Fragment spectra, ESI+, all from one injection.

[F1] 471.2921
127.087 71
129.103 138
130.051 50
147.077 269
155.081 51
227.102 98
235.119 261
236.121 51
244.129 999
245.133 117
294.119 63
Likely formula C21H38N6O6 ([M+H]+, ion C21H39N6O6+). (p = 0.96). RT 1.2 min.
Candidates for C21H38N6O6 [M+H]+, with the chance of each: CC(C)C(NC(=O)C(N)CCCCN)C(=O)N1CCCC1C(=O)NC(CCC(N)=O)C(=O)O (in silico): 0.17; something else: 0.83

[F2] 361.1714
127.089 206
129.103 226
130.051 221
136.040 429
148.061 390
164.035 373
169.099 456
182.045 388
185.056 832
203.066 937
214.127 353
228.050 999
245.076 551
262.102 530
Likely formula C14H24N4O7 ([M+H]+, ion C14H25N4O7+). (p = 0.97). RT 1.2 min.
Candidates for C14H24N4O7 [M+H]+, with the chance of each: Val-Asn-Glu, CC(C)C(N)C(=O)NC(CC(N)=O)C(=O)NC(CCC(=O)O)C(=O)O: 0.47; something else: 0.53

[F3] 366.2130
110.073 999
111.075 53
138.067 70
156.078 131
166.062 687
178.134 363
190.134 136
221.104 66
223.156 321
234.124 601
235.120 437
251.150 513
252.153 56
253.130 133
Likely formula C17H27N5O4 ([M+H]+, ion C17H28N5O4+). (p = 0.99). RT 1.6 min.
Candidates for C17H27N5O4 [M+H]+, with the chance of each: CC(C)CC(N)C(=O)NC(Cc1cnc[nH]1)C(=O)N1CCCC1C(=O)O: 0.47; CCC(C)C(N)C(=O)NC(Cc1cnc[nH]1)C(=O)N1CCCC1C(=O)O: 0.11; something else: 0.42

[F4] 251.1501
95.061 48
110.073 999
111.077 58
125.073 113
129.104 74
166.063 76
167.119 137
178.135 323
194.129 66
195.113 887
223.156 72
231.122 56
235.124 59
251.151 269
The ion is C12H19N4O2+. (p = 0.97). RT 1.7 min.

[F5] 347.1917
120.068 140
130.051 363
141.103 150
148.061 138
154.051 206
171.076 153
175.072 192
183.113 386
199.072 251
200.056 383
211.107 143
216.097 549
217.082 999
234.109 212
Likely formula C14H26N4O6 ([M+H]+, ion C14H27N4O6+). Likely class: Polypeptides. (p = 1.00). RT 1.7 min.
Candidates for C14H26N4O6 [M+H]+, with the chance of each: Ile-Asn-Thr, CCC(C)C(N)C(=O)NC(CC(N)=O)C(=O)NC(C(=O)O)C(C)O: 0.10; Leu-Asn-Thr, CC(C)CC(N)C(=O)NC(CC(N)=O)C(=O)NC(C(=O)O)C(C)O: 0.08; something else: 0.82

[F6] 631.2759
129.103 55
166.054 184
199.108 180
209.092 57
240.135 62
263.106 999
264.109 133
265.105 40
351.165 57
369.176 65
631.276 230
Likely formula C26H42N6O10S ([M+H]+, ion C26H43N6O10S+). Likely class: Polypeptides. (p = 0.93). RT 1.9 min.
Candidates for C26H42N6O10S [M+H]+, with the chance of each: CS(=O)CCC(NC(=O)C1CCCN1C(=O)C(CCC(=O)O)NC(=O)C(CCCCN)NC(=O)C1CCC(=O)N1)C(=O)O (in silico): 0.23; something else: 0.77

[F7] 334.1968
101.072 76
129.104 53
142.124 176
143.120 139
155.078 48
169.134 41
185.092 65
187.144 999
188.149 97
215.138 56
Likely formula C14H27N3O6 ([M+H]+, ion C14H28N3O6+). Likely class: Polypeptides. (p = 0.98). RT 2.2 min.
Candidates for C14H27N3O6 [M+H]+, with the chance of each: Leu-Thr-Thr, CC(C)CC(N)C(=O)NC(C(=O)NC(C(=O)O)C(C)O)C(C)O: 0.10; Ile-Thr-Thr, CCC(C)C(N)C(=O)NC(C(=O)NC(C(=O)O)C(C)O)C(C)O: 0.04; Thr-Ile-Thr, CCC(C)C(NC(=O)C(N)C(C)O)C(=O)NC(C(=O)O)C(C)O: 0.04; something else: 0.82

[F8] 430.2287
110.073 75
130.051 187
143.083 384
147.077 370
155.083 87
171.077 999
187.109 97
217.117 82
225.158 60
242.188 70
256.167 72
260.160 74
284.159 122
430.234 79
Likely formula C18H31N5O7 ([M+H]+, ion C18H32N5O7+). (p = 0.96). RT 2.5 min.

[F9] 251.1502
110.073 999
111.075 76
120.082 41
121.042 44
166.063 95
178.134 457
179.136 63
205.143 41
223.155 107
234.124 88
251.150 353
The ion is C12H19N4O2+. Likely class: Carboxylic acids and derivatives. (p = 1.00). RT 2.5 min.

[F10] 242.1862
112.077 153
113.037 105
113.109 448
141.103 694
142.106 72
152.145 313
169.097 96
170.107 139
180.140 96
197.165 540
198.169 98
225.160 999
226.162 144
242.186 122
Likely formula C12H23N3O2 ([M+H]+, ion C12H24N3O2+). (p = 0.85). RT 2.5 min.
Candidates for C12H23N3O2 [M+H]+, with the chance of each: 3-(4-aminobutyl)-6-(2-methylpropyl)piperazine-2,5-dione, CC(C)CC1NC(=O)C(CCCCN)NC1=O: 0.25; 3-(4-aminobutyl)-6-[(2S)-butan-2-yl]piperazine-2,5-dione, CCC(C)C1NC(=O)C(CCCCN)NC1=O (in silico): 0.06; something else: 0.69

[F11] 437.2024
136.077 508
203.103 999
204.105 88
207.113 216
Likely formula C20H28N4O7 ([M+H]+, ion C20H29N4O7+). Likely class: Polypeptides. (p = 0.95). RT 2.7 min.
Candidates for C20H28N4O7 [M+H]+, with the chance of each: CC(N)C(=O)NC(Cc1ccc(O)cc1)C(=O)N1CCCC1C(=O)NC(CO)C(=O)O (in silico): 0.21; something else: 0.79

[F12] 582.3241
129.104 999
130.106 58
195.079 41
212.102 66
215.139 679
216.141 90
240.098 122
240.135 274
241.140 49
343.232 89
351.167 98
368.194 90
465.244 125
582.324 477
Likely formula C26H43N7O8 ([M+H]+, ion C26H44N7O8+). Likely class: Polypeptides. (p = 0.96). RT 3.0 min.

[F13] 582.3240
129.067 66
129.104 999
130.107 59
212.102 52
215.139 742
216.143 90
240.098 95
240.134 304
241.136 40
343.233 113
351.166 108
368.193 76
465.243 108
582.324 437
Likely formula C26H43N7O8 ([M+H]+, ion C26H44N7O8+). (p = 0.96). RT 3.1 min.

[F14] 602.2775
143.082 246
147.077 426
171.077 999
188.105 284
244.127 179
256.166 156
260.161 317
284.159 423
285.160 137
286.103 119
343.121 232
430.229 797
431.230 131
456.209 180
Likely formula C24H39N7O11 ([M+H]+, ion C24H40N7O11+). Likely class: Carboxylic acids and derivatives. (p = 0.96). RT 3.2 min.

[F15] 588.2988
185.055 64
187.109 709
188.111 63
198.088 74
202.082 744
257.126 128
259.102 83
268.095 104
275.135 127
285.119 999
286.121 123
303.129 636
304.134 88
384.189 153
Likely formula C24H41N7O10 ([M+H]+, ion C24H42N7O10+). (p = 0.95). RT 3.2 min.

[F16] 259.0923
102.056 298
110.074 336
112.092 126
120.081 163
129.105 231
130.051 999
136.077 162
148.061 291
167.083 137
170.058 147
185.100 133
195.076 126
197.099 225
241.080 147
The ion is C10H15N2O6+. Likely class: Carboxylic acids and derivatives. (p = 0.94). RT 3.3 min.

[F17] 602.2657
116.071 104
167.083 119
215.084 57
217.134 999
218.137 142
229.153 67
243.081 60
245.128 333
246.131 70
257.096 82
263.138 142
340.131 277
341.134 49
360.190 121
Likely formula C29H39N5O7S ([M+H]+, ion C29H40N5O7S+). (p = 0.96). RT 5.7 min.
Candidates for C29H39N5O7S [M+H]+, with the chance of each: CSCCC(NC(=O)C1CCC(=O)N1)C(=O)N1CCCC1C(=O)NC(Cc1ccccc1)C(=O)N1CCCC1C(=O)O (in silico): 0.22; something else: 0.78

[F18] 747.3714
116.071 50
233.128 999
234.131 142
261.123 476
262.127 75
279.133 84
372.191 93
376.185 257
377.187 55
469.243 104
Likely formula C39H50N6O9 ([M+H]+, ion C39H51N6O9+). (p = 0.96). RT 5.9 min.

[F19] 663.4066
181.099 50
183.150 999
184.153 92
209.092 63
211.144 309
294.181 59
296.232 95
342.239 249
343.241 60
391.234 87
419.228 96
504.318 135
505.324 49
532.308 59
Likely formula C33H54N6O8 ([M+H]+, ion C33H55N6O8+). Likely class: Polypeptides. (p = 0.97). RT 6.1 min.

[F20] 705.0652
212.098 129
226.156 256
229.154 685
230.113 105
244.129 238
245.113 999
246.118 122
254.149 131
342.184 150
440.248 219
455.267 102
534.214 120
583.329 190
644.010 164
C20H23ClFN6O19+ fits the precursor and fragments; [M+H]+ of C20H22ClFN6O19. Structure not assigned. RT 6.3 min.

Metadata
Organism: Cutibacterium acnes
MS platform: maXis
Study design: Cutibacterium acnes and Staphylococcus aureus were grown alone and together in BHI liquid medium under anaerobic conditions for 3-5 days. Culture supernatants were extracted with XAD16 resin to compare the metabolites of monocultures and cocultures. Medium blanks, solvent blanks and a standard mix were also run.
Preparation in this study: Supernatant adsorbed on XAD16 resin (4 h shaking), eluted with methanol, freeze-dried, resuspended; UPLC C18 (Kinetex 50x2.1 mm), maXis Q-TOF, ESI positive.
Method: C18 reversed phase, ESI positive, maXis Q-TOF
Strain: KPA171202
Treatment: monoculture
Setting: anaerobic culture
Medium: BHI liquid medium
Material: culture supernatant XAD16 extract
Study: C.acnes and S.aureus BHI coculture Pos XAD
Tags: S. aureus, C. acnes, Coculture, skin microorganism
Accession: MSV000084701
